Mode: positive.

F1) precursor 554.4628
<p m="554.460" h="100"/> C29H64NO8+ (precursor)
<p m="537.435" h="84"/> C29H61O8+ (NH3 lost)
<p m="538.441" h="28"/>
<p m="177.115" h="26"/>
<p m="133.086" h="24"/>
<p m="551.627" h="22"/>
<p m="89.061" h="15"/>
<p m="327.204" h="13"/> C14H31O8+
<p m="538.478" h="12"/>
<p m="552.634" h="12"/>
<p m="537.384" h="11"/>
<p m="283.172" h="10"/>
<p m="471.367" h="9"/>
<p m="299.344" h="9"/>
<p m="300.290" h="9"/> C18H38NO2+
<p m="343.323" h="9"/>
<p m="299.292" h="9"/> C19H39O2+
<p m="223.057" h="8"/>
<p m="498.310" h="8"/>
<p m="101.060" h="7"/> C5H9O2+
<p m="141.167" h="7"/>
<p m="267.159" h="7"/> C15H23O4+
<p m="239.212" h="7"/>
<p m="321.928" h="7"/>
<p m="134.095" h="7"/>
<p m="225.059" h="7"/>
<p m="239.159" h="7"/>
<p m="310.196" h="7"/>
The ion is C29H64NO8+. This ion alone may not settle the call. RT 7.6 min.

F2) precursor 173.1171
<p m="155.108" h="100"/> C9H15O2+ (H2O lost)
<p m="137.097" h="29"/> C9H13O+ (2 H2O lost)
<p m="109.102" h="25"/> C8H13+ (CH2O2 + H2O lost)
<p m="156.109" h="14"/>
<p m="93.086" h="10"/>
<p m="138.098" h="10"/>
<p m="85.030" h="10"/>
<p m="95.083" h="10"/>
<p m="119.087" h="8"/>
<p m="96.090" h="7"/>
<p m="101.060" h="7"/> C5H9O2+ (C4H8O lost)
<p m="173.117" h="7"/> C9H17O3+ (precursor)
<p m="111.043" h="5"/>
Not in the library, but it fragments like delta-Decalactone (CCCCCC1CCCC(=O)O1) offset by +1.9793 = +O -CH2. Formula C9H16O3, [M+H]+. Treat the relationship as a lead only. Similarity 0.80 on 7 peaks. RT 3.8 min.

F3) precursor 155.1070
<p m="155.106" h="100"/> C9H15O2+ (precursor)
<p m="95.085" h="36"/> C7H11+ (C2H4O2 lost)
<p m="137.097" h="33"/> C9H13O+ (H2O lost)
<p m="153.050" h="20"/>
<p m="93.072" h="17"/> C7H9+ (C2H6O2 lost)
<p m="97.063" h="15"/> C6H9O+ (C3H6O lost)
<p m="138.103" h="14"/>
<p m="139.073" h="13"/>
<p m="85.030" h="12"/> C4H5O2+ (C5H10 lost)
<p m="135.960" h="12"/>
<p m="96.090" h="11"/>
<p m="99.045" h="11"/> C5H7O2+ (C4H8 lost)
<p m="111.043" h="11"/> C6H7O2+ (C3H8 lost)
<p m="119.085" h="11"/> C9H11+ (2 H2O lost)
<p m="127.113" h="11"/> C8H15O+ (CO lost)
<p m="126.952" h="11"/>
<p m="109.109" h="10"/>
<p m="131.973" h="9"/>
The ion is C9H15O2+. RT 3.6 min.
Candidates for C9H14O2 [M+H]+, with the chance of each: 16% Octahydrocoumarin, trans-(-)-, O=C1CCC2CCCCC2O1; 5% 2-(4-methylcyclohex-2-en-1-yl)acetic acid, CC1C=CC(CC(=O)O)CC1; 79% not listed

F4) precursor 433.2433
<p m="227.128" h="100"/> C12H19O4+
<p m="415.232" h="71"/> C21H35O8+ (H2O lost)
<p m="245.139" h="50"/> C12H21O5+ (C9H16O4 lost)
<p m="397.222" h="27"/> C21H33O7+ (2 H2O lost)
<p m="189.113" h="23"/> C9H17O4+
<p m="416.235" h="22"/>
<p m="125.096" h="16"/> C8H13O+
<p m="171.101" h="16"/> C9H15O3+
<p m="228.131" h="13"/>
<p m="246.143" h="13"/>
<p m="97.101" h="8"/> C7H13+
<p m="398.229" h="8"/>
<p m="433.247" h="8"/> C21H37O9+ (precursor)
<p m="135.084" h="8"/>
<p m="231.123" h="5"/> C11H19O5+
<p m="417.236" h="4"/>
<p m="247.146" h="4"/>
<p m="390.157" h="4"/>
<p m="253.115" h="4"/>
<p m="388.289" h="4"/>
<p m="143.106" h="4"/>
<p m="193.083" h="4"/>
<p m="107.087" h="4"/>
<p m="173.110" h="3"/>
<p m="251.180" h="3"/>
<p m="261.149" h="3"/>
<p m="317.137" h="3"/>
<p m="387.256" h="3"/>
Best ion formula, uncertain: C21H37O9+. RT 4.3 min.

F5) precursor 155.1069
<p m="155.107" h="100"/> C9H15O2+ (precursor)
<p m="95.084" h="31"/> C7H11+ (C2H4O2 lost)
<p m="113.061" h="25"/> C6H9O2+ (C3H6 lost)
<p m="119.084" h="25"/>
<p m="85.029" h="24"/> C4H5O2+ (C5H10 lost)
<p m="137.095" h="24"/> C9H13O+ (H2O lost)
<p m="99.043" h="18"/> C5H7O2+ (C4H8 lost)
<p m="99.086" h="16"/>
<p m="93.073" h="16"/>
<p m="138.112" h="16"/>
<p m="75.041" h="14"/>
<p m="101.038" h="13"/>
<p m="109.063" h="13"/>
<p m="110.107" h="12"/>
<p m="127.111" h="12"/> C8H15O+ (CO lost)
<p m="109.100" h="11"/> C8H13+ (CH2O2 lost)
<p m="110.072" h="11"/>
<p m="136.953" h="11"/>
<p m="101.060" h="10"/> C5H9O2+ (C4H6 lost)
<p m="127.070" h="6"/>
<p m="95.039" h="6"/>
The ion is C9H15O2+. RT 3.7 min.
Candidates for C9H14O2 [M+H]+, with the chance of each: 9% 4-methyl-4-prop-2-enyloxan-2-one, C=CCC1(C)CCOC(=O)C1; 9% 5-pentyl-3H-furan-2-one, CCCCCC1=CCC(=O)O1; 8% Octahydrocoumarin, trans-(-)-, O=C1CCC2CCCCC2O1; 74% not listed

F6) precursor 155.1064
<p m="155.107" h="100"/> C9H15O2+ (precursor)
<p m="95.087" h="35"/> C7H11+ (C2H4O2 lost)
<p m="137.096" h="29"/> C9H13O+ (H2O lost)
<p m="109.102" h="23"/> C8H13+ (CH2O2 lost)
<p m="119.084" h="13"/> C9H11+ (2 H2O lost)
<p m="127.112" h="11"/> C8H15O+ (CO lost)
<p m="93.070" h="7"/> C7H9+ (C2H6O2 lost)
<p m="119.108" h="7"/>
<p m="96.092" h="6"/>
<p m="99.082" h="6"/> C6H11O+ (C3H4O lost)
<p m="113.061" h="6"/> C6H9O2+ (C3H6 lost)
<p m="91.046" h="5"/>
<p m="99.046" h="5"/> C5H7O2+ (C4H8 lost)
<p m="91.059" h="5"/>
<p m="113.963" h="5"/>
<p m="138.101" h="5"/>
<p m="92.950" h="4"/>
<p m="101.061" h="4"/> C5H9O2+ (C4H6 lost)
<p m="94.077" h="4"/>
<p m="109.075" h="4"/>
<p m="85.029" h="4"/> C4H5O2+ (C5H10 lost)
<p m="95.049" h="3"/> C6H7O+ (C3H8O lost)
<p m="110.103" h="3"/>
<p m="113.097" h="3"/> C7H13O+ (C2H2O lost)
<p m="92.056" h="2"/>
The ion is C9H15O2+. RT 3.6 min.

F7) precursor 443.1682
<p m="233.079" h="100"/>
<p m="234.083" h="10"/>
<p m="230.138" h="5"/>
The ion is C22H28NaO8+. RT 3.3 min.

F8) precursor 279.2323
<p m="279.233" h="100"/> C18H31O2+ (precursor)
<p m="93.070" h="58"/> C7H9+ (C11H22O2 lost)
<p m="243.209" h="47"/> C18H27+ (2 H2O lost)
<p m="153.092" h="46"/> C9H13O2+ (C9H18 lost)
<p m="219.210" h="41"/> C16H27+ (C2H4O2 lost)
<p m="261.221" h="36"/> C18H29O+ (H2O lost)
<p m="109.103" h="33"/> C8H13+ (C10H18O2 lost)
<p m="163.116" h="33"/>
<p m="135.118" h="29"/> C10H15+ (C8H16O2 lost)
<p m="177.123" h="26"/>
<p m="125.133" h="24"/> C9H17+ (C9H14O2 lost)
<p m="167.107" h="24"/> C10H15O2+ (C8H16 lost)
<p m="168.109" h="24"/>
<p m="139.074" h="22"/> C8H11O2+ (C10H20 lost)
<p m="121.099" h="21"/>
<p m="205.159" h="21"/> C14H21O+ (C4H10O lost)
<p m="149.095" h="20"/> C10H13O+ (C8H18O lost)
<p m="137.132" h="20"/> C10H17+ (C8H14O2 lost)
<p m="237.131" h="19"/>
<p m="95.087" h="17"/> C7H11+ (C11H20O2 lost)
<p m="147.079" h="17"/> C10H11O+ (C8H20O lost)
<p m="219.171" h="17"/>
<p m="99.098" h="17"/>
<p m="108.088" h="17"/>
<p m="133.099" h="17"/>
<p m="179.145" h="16"/> C12H19O+ (C6H12O lost)
<p m="195.178" h="16"/>
<p m="123.082" h="16"/> C8H11O+ (C10H20O lost)
The ion is C18H31O2+. RT 6.3 min.

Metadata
Species: Homo sapiens
Acquired on: maXis
Sample metadata: time: Week 9; material: skin swab, upper back; method: reverse phase C18, positive ESI, Maxis Impact II; clinical group: healthy
Title: Lululemon clothes study
